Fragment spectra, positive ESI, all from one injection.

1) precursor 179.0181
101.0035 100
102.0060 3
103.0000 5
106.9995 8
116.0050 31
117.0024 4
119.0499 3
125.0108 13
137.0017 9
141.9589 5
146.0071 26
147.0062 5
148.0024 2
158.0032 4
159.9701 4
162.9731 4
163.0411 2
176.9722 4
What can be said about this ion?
Composition C4H12NaO2S2+; not identified further. This ion alone may not settle the call. (p = 0.95). RT = 2.1 min.
Annotated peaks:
- 101.0035 C2H6NaOS+ (loss of C2H6OS)
- 106.9995 C3H7S2+ (loss of CH5NaO2)

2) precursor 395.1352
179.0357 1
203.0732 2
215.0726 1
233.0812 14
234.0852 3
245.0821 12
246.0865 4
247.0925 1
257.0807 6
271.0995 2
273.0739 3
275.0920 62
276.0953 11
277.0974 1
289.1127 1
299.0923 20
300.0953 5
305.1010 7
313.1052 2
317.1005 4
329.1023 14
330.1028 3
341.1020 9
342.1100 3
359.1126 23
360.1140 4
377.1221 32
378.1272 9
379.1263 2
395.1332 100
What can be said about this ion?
Neutral formula C19H22O9 ([M+H]+); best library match aloesin, SMILES CC(=O)Cc1cc(=O)c2c(C)cc(O)c(C3OC(CO)C(O)C(O)C3O)c2o1. RT = 2.7 min.
Annotated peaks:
- 233.0812 C13H13O4+ from *c1c(O)cc(C)c2c(=O)cc(CC(C)=O)oc12
- 245.0821 C14H13O4+
- 257.0807 C15H13O4+
- 275.0920 C15H15O5+
- 299.0923 C17H15O5+ (loss of C2H8O4)
- 305.1010 C16H17O6+ (loss of C3H6O3)
- 329.1023 C18H17O6+ (loss of CH6O3)
- 341.1020 C19H17O6+ (loss of 3 H2O)
- 359.1126 C19H19O7+ (loss of 2 H2O)
- 377.1221 C19H21O8+ (loss of H2O)
- 395.1332 C19H23O9+ precursor

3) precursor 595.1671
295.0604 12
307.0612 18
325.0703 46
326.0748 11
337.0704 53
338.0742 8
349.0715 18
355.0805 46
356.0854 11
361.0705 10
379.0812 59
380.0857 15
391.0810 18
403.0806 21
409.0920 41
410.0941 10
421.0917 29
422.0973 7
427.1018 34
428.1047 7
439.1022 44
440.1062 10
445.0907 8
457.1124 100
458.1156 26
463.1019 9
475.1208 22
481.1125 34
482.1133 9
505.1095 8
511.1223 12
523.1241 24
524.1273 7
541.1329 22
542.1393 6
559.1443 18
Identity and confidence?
Putatively Vicenin 2 (C27H30O15, [M+H]+): O=c1cc(-c2ccc(O)cc2)oc2c(C3OC(CO)C(O)C(O)C3O)c(O)c(C3OC(CO)C(O)C(O)C3O)c(O)c12 Alternative with the same formula: 5,7-dihydroxy-3-(4-hydroxyphenyl)-6,8-bis[3,4,5-trihydroxy-6-(hydroxymethyl)oxan-2-yl]chromen-4-one (O=c1c(-c2ccc(O)cc2)coc2c(C3OC(CO)C(O)C(O)C3O)c(O)c(C3OC(CO)C(O)C(O)C3O)c(O)c12). RT = 3.0 min.
Annotated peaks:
- 295.0604 C17H11O5+
- 307.0612 C18H11O5+
- 325.0703 C18H13O6+
- 337.0704 C19H13O6+
- 355.0805 C19H15O7+
- 427.1018 C22H19O9+
- 457.1124 C23H21O10+
- 463.1019 C25H19O9+
- 481.1125 C25H21O10+
- 511.1223 C26H23O11+ (loss of CH8O4)
- 523.1241 C27H23O11+ (loss of H8O4)
- 541.1329 C27H25O12+ (loss of 3 H2O)
- 559.1443 C27H27O13+ (loss of 2 H2O)

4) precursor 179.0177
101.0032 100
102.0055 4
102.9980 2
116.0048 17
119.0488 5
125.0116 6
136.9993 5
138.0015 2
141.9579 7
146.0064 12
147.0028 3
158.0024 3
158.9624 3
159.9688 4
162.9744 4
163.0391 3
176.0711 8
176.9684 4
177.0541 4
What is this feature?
Composition C4H12NaO2S2+; not identified further. This ion alone may not settle the call. (p = 0.95). RT = 3.1 min.
Annotated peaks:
- 101.0032 C2H6NaOS+ (loss of C2H6OS)

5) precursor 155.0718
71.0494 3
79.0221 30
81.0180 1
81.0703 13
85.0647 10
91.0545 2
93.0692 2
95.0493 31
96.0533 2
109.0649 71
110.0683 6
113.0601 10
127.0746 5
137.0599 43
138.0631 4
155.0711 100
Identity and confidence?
Composition C8H11O3+; not identified further. (p = 0.92). RT = 3.2 min.
Annotated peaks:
- 81.0703 C6H9+ (loss of C2H2O3)
- 85.0647 C5H9O+ (loss of C3H2O2)
- 95.0493 C6H7O+ (loss of C2H4O2)
- 109.0649 C7H9O+ (loss of CH2O2)
- 113.0601 C6H9O2+ (loss of C2H2O)
- 137.0599 C8H9O2+ (loss of H2O)
- 155.0711 C8H11O3+ precursor

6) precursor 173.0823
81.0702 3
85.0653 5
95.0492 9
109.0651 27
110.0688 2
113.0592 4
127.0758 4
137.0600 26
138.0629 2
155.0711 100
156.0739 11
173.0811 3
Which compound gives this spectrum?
Composition C8H13O4+; not identified further. (p = 1.00). RT = 3.3 min.
Annotated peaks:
- 85.0653 C5H9O+ (loss of C3H4O3)
- 95.0492 C6H7O+ (loss of C2H6O3)
- 109.0651 C7H9O+ (loss of CH2O2 + H2O)
- 127.0758 C7H11O2+ (loss of CH2O2)
- 137.0600 C8H9O2+ (loss of 2 H2O)
- 155.0711 C8H11O3+ (loss of H2O)
- 173.0811 C8H13O4+ precursor

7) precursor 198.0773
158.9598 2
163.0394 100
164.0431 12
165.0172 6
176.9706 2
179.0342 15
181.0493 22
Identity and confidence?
Composition C9H12NO4+; not identified further. (p = 0.99). RT = 3.4 min.
Annotated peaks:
- 163.0394 C9H7O3+ (loss of H2O + NH3)
- 181.0493 C9H9O4+ (loss of NH3)

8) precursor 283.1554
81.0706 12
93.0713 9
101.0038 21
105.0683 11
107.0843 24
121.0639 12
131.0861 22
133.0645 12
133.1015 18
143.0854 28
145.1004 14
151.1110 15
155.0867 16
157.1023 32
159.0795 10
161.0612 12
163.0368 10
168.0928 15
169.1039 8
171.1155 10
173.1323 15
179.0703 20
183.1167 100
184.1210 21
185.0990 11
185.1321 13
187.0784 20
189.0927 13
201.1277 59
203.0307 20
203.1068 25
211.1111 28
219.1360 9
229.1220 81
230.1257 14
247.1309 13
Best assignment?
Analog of methyl 2-[4-ethenyl-2,6-dihydroxy-3-(3-hydroxyprop-1-en-2-yl)-4-methylcyclohexyl]prop-2-enoate (C=CC1(C)CC(O)C(C(=C)C(=O)OC)C(O)C1C(=C)CO); mass difference -14.0157, -CH2. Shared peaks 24, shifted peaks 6. That gives C15H22O5 ([M+H]+). Treat the relationship as a lead only. RT = 3.4 min.
Annotated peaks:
- 81.0706 C6H9+
- 131.0861 C10H11+
- 133.0645 C9H9O+
- 133.1015 C10H13+
- 143.0854 C11H11+
- 155.0867 C12H11+
- 157.1023 C12H13+
- 168.0928 C13H12+•
- 173.1323 C13H17+
- 179.0703 C10H11O3+
- 183.1167 C14H15+
- 189.0927 C12H13O2+ (loss of C3H10O3)
- 201.1277 C14H17O+ (loss of CH6O4)
- 203.1068 C13H15O2+ (loss of C2H8O3)
- 211.1111 C15H15O+ (loss of H8O4)
- 229.1220 C15H17O2+ (loss of 3 H2O)

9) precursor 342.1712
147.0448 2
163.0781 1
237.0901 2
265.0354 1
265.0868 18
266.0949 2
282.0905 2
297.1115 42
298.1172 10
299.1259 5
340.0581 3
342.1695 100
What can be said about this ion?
Composition C20H24NO4+; not identified further. (p = 1.00). RT = 3.6 min.
Possible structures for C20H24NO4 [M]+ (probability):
- COc1cc2c(cc1O)C1Cc3ccc(OC)c(O)c3C(C2)[N+]1(C)C (in silico) 0.13
- COc1cc2c3c(c1O)-c1c(ccc(O)c1OC)CC3[N+](C)(C)CC2 0.04
- COc1cc2c(cc1O)C1Cc3cc(OC)c(O)cc3C(C2)[N+]1(C)C (in silico) 0.03
- something else 0.80
Annotated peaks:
- 147.0448 C9H7O2+
- 237.0901 C16H13O2+
- 265.0868 C17H13O3+ (loss of C3H11NO)
- 297.1115 C18H17O4+ (loss of C2H7N)
- 342.1695 C20H24NO4+ precursor

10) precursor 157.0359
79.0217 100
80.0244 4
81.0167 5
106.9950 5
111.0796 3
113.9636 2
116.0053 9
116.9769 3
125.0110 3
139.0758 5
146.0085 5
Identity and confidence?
Composition C4H13O2S2+; not identified further. (p = 0.97). RT = 3.7 min.
Annotated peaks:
- 79.0217 C2H7OS+ (loss of C2H6OS)

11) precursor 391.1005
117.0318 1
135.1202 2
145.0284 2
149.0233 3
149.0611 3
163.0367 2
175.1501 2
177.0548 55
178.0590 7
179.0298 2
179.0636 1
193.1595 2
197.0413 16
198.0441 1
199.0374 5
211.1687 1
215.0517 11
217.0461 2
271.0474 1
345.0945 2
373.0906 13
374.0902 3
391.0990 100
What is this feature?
Composition C17H20NaO9+; not identified further. Likely class: Organooxygen compounds. (p = 0.92). RT = 3.8 min.
Annotated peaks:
- 149.0233 C8H5O3+
- 149.0611 C9H9O2+
- 163.0367 C7H8NaO3+
- 177.0548 C10H9O3+
- 197.0413 C7H10NaO5+
- 199.0374 C10H8NaO3+
- 373.0906 C17H18NaO8+ (loss of H2O)
- 391.0990 C17H20NaO9+ precursor

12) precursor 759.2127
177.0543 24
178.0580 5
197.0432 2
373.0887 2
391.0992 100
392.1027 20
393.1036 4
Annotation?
Composition C34H40NaO18+; not identified further. (p = 0.97). RT = 3.8 min.
Annotated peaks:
- 177.0543 C10H9O3+

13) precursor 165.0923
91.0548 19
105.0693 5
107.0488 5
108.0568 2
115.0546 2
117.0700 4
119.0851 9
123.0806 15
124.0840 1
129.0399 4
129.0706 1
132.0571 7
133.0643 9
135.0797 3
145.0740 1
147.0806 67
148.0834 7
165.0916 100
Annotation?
Ion C10H13O2+, likely [M+H]+ of C10H12O2; structure open. (p = 0.98). RT = 3.9 min.
Possible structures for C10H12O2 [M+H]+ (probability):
- 1-(2-methoxy-6-methylphenyl)ethanone, COc1cccc(C)c1C(C)=O 0.15
- 1-(2-methoxy-3-methylphenyl)ethanone, COc1c(C)cccc1C(C)=O 0.08
- 1-(2-methoxy-4-methylphenyl)ethanone, COc1cc(C)ccc1C(C)=O 0.03
- something else 0.74
Annotated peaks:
- 91.0548 C7H7+ (loss of C3H6O2)
- 105.0693 C8H9+ (loss of C2H4O2)
- 107.0488 C7H7O+ (loss of C3H6O)
- 117.0700 C9H9+ (loss of CH4O2)
- 119.0851 C9H11+ (loss of CH2O2)
- 123.0806 C8H11O+ (loss of C2H2O)
- 132.0571 C9H8O+•
- 133.0643 C9H9O+ (loss of CH4O)
- 147.0806 C10H11O+ (loss of H2O)
- 165.0916 C10H13O2+ precursor

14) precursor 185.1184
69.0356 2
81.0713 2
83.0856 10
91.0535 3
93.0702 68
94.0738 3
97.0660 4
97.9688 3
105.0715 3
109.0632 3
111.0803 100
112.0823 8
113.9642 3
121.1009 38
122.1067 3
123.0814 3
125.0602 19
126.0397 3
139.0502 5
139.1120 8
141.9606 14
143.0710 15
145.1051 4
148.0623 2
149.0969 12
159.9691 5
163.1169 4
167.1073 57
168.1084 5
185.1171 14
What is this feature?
Composition C10H17O3+; not identified further. (p = 0.92). RT = 3.9 min.
Annotated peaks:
- 83.0856 C6H11+
- 93.0702 C7H9+ (loss of C3H8O3)
- 111.0803 C7H11O+ (loss of C3H6O2)
- 121.1009 C9H13+ (loss of CH2O2 + H2O)
- 125.0602 C7H9O2+ (loss of C3H8O)
- 139.1120 C9H15O+ (loss of CH2O2)
- 143.0710 C7H11O3+ (loss of C3H6)
- 149.0969 C10H13O+ (loss of 2 H2O)
- 167.1073 C10H15O2+ (loss of H2O)
- 185.1171 C10H17O3+ precursor

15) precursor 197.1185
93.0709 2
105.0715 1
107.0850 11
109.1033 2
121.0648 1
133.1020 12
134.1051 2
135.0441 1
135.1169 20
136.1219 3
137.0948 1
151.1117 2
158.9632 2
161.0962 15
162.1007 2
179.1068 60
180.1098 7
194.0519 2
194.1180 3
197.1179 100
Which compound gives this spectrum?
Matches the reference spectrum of Loliolide. Formula C11H16O3, ion [M+H]+, structure CC1(C)CC(O)CC2(C)OC(=O)C=C12. RT = 4.0 min.
Annotated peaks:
- 93.0709 C7H9+
- 107.0850 C8H11+ (loss of C3H6O3)
- 121.0648 C8H9O+ (loss of C3H8O2)
- 133.1020 C10H13+ (loss of CH2O2 + H2O)
- 135.1169 C10H15+ (loss of CH2O3)
- 151.1117 C10H15O+ (loss of CH2O2)
- 161.0962 C11H13O+ (loss of 2 H2O)
- 179.1068 C11H15O2+ (loss of H2O)
- 197.1179 C11H17O3+ precursor

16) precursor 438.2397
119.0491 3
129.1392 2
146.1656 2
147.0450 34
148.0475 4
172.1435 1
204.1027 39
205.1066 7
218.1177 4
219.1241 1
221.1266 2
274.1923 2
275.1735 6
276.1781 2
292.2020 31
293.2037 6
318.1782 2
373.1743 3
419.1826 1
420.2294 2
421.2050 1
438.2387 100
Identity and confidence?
Dicoumaroyl Spermidine, C25H31N3O4, [M+H]+, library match (level 2). SMILES O=C(C=Cc1ccc(O)cc1)NCCCCNCCCNC(=O)C=Cc1ccc(O)cc1. RT = 4.1 min.
Annotated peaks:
- 119.0491 C8H7O+ from *C=Cc1ccc(O)cc1
- 129.1392 C7H17N2+
- 146.1656 C7H20N3+
- 147.0450 C9H7O2+ coumaroyl acylium
- 204.1027 C12H14NO2+ from *CCCNC(=O)C=Cc1ccc(O)cc1
- 274.1923 C16H24N3O+
- 292.2020 C16H26N3O2+
- 438.2387 C25H32N3O4+ precursor

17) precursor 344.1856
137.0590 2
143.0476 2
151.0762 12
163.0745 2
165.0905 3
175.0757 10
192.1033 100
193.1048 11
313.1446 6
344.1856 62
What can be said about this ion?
Composition C20H26NO4+; not identified further. Likely class: Isoquinolines and derivatives. (p = 1.00). RT = 4.1 min.
Annotated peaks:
- 151.0762 C9H11O2+
- 175.0757 C11H11O2+
- 192.1033 C11H14NO2+
- 313.1446 C19H21O4+ (loss of CH5N)
- 344.1856 C20H26NO4+ precursor

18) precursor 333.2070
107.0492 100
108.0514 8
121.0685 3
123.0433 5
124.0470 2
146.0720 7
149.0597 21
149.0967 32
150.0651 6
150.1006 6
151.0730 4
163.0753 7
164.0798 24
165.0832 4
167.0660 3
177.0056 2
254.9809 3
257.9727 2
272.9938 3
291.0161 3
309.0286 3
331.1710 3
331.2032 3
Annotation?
Composition C20H29O4+; not identified further. (p = 0.97). RT = 4.2 min.
Annotated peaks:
- 107.0492 C7H7O+
- 123.0433 C7H7O2+
- 149.0597 C9H9O2+
- 149.0967 C10H13O+
- 163.0753 C10H11O2+

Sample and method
Mass spectrometer: Maxis II HD Bruker q-TOF
Sample metadata: material: NIH natural products library plate 15; method: filtering window 7 Da
Data set: Filtering window from 0.5 to 10 Da - NIH natural products plate 15
MassIVE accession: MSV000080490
